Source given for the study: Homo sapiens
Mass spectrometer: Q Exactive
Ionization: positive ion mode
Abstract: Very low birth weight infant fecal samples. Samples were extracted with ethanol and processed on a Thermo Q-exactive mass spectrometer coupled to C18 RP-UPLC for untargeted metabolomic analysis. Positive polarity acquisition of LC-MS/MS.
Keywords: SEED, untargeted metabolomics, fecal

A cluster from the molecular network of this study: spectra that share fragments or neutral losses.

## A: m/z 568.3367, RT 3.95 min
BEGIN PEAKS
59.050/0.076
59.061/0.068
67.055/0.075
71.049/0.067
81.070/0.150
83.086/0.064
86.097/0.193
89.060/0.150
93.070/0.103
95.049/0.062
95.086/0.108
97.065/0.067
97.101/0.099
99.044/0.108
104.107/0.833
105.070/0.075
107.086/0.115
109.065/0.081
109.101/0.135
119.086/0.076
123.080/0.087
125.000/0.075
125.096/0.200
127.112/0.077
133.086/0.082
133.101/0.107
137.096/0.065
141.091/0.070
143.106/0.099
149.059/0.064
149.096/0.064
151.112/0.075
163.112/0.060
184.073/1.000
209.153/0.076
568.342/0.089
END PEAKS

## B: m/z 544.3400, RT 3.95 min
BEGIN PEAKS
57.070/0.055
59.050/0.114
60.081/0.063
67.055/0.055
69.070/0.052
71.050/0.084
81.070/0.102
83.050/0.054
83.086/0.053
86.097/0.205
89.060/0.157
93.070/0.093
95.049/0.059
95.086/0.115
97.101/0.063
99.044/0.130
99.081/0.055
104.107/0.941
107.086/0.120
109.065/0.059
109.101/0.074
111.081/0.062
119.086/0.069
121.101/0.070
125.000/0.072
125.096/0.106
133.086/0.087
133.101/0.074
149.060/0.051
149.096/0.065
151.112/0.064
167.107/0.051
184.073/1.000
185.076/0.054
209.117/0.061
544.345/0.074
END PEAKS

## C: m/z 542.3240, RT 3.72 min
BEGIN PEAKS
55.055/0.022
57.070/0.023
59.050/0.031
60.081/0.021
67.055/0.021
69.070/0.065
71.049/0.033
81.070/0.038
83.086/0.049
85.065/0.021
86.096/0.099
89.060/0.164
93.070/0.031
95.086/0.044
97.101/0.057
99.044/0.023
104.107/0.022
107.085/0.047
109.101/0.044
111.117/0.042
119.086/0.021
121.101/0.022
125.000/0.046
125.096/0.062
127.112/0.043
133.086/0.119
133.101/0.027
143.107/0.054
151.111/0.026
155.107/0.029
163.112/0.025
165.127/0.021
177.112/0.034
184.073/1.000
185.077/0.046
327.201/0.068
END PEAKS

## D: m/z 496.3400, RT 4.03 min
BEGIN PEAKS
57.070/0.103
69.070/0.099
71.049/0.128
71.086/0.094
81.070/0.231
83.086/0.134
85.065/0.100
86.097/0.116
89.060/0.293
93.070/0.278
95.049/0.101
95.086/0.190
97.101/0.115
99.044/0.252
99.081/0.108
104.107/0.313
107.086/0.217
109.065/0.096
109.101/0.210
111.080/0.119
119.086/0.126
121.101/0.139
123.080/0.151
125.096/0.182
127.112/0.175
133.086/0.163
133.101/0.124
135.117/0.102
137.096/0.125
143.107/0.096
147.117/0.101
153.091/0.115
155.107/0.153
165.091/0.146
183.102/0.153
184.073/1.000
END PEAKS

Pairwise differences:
A = D +C6 (71.997)
A = B +C2 (23.997)
B = C +H2 (2.016)

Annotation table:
D: lysophosphatidylcholine; LPC 16:0; C24H50NO7P; [M+H]+.
A: Fragments are those of a lysophosphatidylcholine. Mass fits LPC 22:6, C30H50NO7P, as [M+H]+.
B: Lipid: LPC 20:4 (C28H50NO7P, [M+H]+).
C: lysophosphatidylcholine; LPC 20:5; C28H48NO7P; [M+H]+.
